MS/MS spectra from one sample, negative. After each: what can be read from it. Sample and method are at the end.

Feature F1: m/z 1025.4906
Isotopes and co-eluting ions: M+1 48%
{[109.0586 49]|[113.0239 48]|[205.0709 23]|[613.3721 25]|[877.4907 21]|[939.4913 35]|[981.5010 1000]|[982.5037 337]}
C51H77O21-; most likely C51H78O21 as [M-H]-. No structure assigned. (p = 0.98). Retention 327 s. Collision energy 30.
Peaks: 981.5010 = C50H77O19- | 113.0239 = C5H5O3-

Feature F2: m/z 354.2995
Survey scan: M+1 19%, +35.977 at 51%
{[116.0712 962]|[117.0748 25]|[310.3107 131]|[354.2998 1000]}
The ion is C21H40NO3-. (p = 1.00). Retention 328 s. Collision energy 30.
Peaks: 354.2998 = precursor | 310.3107 = C20H40NO- | 116.0712 = C5H10NO2-

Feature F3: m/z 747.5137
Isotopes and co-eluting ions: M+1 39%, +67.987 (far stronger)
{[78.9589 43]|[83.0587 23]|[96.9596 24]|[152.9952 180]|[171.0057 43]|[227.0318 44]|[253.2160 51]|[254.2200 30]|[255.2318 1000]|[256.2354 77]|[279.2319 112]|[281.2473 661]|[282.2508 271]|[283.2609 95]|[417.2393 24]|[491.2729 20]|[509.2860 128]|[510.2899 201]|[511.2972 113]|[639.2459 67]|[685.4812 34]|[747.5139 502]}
[M-H]- of PG 16:0_18:1, C40H77O10P (rule-based lipid annotation). Retention 330 s. Collision energy 30.
Peaks: 747.5139 = precursor | 509.2860 = C24H46O9P- | 281.2473 = C18H33O2- | 279.2319 = C18H31O2- | 255.2318 = C16H31O2- | 253.2160 = C16H29O2- | 227.0318 = C6H12O7P- | 171.0057 = C3H8O6P- | 152.9952 = C3H6O5P- | 78.9589 = O3P-

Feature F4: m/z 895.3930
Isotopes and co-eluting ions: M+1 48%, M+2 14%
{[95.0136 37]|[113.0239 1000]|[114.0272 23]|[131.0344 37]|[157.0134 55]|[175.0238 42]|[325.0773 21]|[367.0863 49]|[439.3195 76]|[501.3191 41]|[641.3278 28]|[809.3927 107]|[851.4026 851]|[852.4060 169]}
C44H63O19-; most likely C44H64O19 as [M-H]-. No structure assigned. (p = 0.94). Retention 330 s. Collision energy 30.
Peaks: 851.4026 = C43H63O17- | 809.3927 = C41H61O16- | 501.3191 = C30H45O6- | 439.3195 = C29H43O3- | 367.0863 = C13H19O12- | 175.0238 = C6H7O6- | 157.0134 = C6H5O5- | 113.0239 = C5H5O3-

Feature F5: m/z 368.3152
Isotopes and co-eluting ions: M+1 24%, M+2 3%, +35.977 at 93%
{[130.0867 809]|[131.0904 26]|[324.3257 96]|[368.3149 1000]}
The ion is C22H42NO3-. (p = 1.00). Retention 331 s. Collision energy 30.
Peaks: 368.3149 = precursor | 324.3257 = C21H42NO- | 130.0867 = C6H12NO2-

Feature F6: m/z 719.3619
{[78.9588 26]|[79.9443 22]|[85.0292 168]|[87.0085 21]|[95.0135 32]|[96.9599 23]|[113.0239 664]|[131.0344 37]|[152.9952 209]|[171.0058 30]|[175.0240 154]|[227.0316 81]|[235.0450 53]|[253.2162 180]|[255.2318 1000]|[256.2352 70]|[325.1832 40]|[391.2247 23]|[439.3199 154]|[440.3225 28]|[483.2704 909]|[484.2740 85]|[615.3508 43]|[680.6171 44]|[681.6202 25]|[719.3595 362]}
The ion is C38H55O13-. (p = 0.97). Retention 331 s. Collision energy 30.
Peaks: 719.3595 = precursor | 615.3508 = C35H51O9- | 439.3199 = C29H43O3- | 255.2318 = C16H31O2- | 253.2162 = C16H29O2- | 235.0450 = C8H11O8- | 175.0240 = C6H7O6- | 113.0239 = C5H5O3- | 85.0292 = C4H5O2-

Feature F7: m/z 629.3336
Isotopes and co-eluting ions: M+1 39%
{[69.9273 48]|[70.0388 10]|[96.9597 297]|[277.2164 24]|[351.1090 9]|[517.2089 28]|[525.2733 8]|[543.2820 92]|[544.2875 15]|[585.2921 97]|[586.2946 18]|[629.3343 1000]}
Unassigned. Retention 332 s. Collision energy 30.

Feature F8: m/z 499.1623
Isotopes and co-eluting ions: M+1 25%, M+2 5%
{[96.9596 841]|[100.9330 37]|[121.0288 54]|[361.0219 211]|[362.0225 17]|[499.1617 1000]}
Formula C23H32O10S ([M-H]-), rings plus double bonds: 8. No structure assigned. Retention 332 s. Collision energy 30.
Peaks: 499.1617 = precursor | 361.0219 = C13H13O10S- | 121.0288 = C7H5O2- | 96.9596 = HO4S-

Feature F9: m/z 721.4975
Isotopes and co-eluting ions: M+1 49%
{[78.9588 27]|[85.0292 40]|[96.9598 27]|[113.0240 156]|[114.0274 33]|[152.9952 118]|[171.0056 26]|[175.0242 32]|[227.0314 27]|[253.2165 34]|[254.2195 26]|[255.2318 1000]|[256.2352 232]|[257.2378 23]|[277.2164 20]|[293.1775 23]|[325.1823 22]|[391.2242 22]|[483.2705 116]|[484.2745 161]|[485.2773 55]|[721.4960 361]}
Head-group and chain ions give phosphatidylglycerol (or its isomer BMP): PG 16:0_16:0, C38H75O10P, [M-H]-. Retention 333 s. Collision energy 30.
Peaks: 721.4960 = precursor | 483.2705 = C22H44O9P- | 255.2318 = C16H31O2- | 152.9952 = C3H6O5P- | 113.0240 = C5H5O3- | 85.0292 = C4H5O2-

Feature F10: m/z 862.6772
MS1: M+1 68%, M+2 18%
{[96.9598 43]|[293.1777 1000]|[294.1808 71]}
Unassigned. Retention 335 s. Collision energy 30.

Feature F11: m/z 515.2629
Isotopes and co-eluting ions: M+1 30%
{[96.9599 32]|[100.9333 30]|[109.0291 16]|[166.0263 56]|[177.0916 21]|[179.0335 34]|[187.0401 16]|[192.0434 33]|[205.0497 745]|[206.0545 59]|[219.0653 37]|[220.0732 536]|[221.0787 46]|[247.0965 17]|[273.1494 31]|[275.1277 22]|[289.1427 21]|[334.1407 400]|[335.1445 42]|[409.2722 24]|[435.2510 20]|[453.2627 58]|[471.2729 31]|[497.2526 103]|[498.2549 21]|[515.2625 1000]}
C29H39O8-; most likely C29H40O8 as [M-H]-. No structure assigned. (p = 0.96). Retention 336 s. Collision energy 30.
Peaks: 515.2625 = precursor | 497.2526 = C29H37O7- | 471.2729 = C28H39O6- | 453.2627 = C28H37O5- | 334.1407 = C18H22O6-• | 273.1494 = C17H21O3- | 220.0732 = C12H12O4-• | 219.0653 = C12H11O4- | 205.0497 = C11H9O4- | 179.0335 = C9H7O4-

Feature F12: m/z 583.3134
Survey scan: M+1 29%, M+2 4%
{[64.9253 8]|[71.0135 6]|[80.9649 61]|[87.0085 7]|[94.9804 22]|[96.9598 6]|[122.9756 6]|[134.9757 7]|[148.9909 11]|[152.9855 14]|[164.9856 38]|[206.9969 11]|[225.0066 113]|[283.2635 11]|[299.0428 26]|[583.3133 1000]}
The ion is C27H51O11S-. (p = 0.99). Retention 336 s. Collision energy 30.
Peaks: 583.3133 = precursor | 299.0428 = C9H15O9S- | 283.2635 = C18H35O2- | 225.0066 = C6H9O7S- | 206.9969 = C6H7O6S- | 164.9856 = C4H5O5S- | 152.9855 = C3H5O5S- | 148.9909 = C4H5O4S- | 134.9757 = C3H3O4S- | 122.9756 = C2H3O4S- | 96.9598 = HO4S- | 94.9804 = CH3O3S- | 87.0085 = C3H3O3- | 80.9649 = HO3S- | 71.0135 = C3H3O2-

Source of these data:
Organism or sample type: Medicago sativa (alfalfa silage)
MS platform: Thermo Orbitrap Exploris 120
Run details: treatment: Lactiplantibacillus plantarum BX62 inoculation; method: negative mode; material: alfalfa silage; sample source: BX62 Silage; factor: BX62 inoculation; chromatography: Reversed phase; Phenomenex Kinetex HILIC (50 x 2.1 mm, 2.6 μm)
Project: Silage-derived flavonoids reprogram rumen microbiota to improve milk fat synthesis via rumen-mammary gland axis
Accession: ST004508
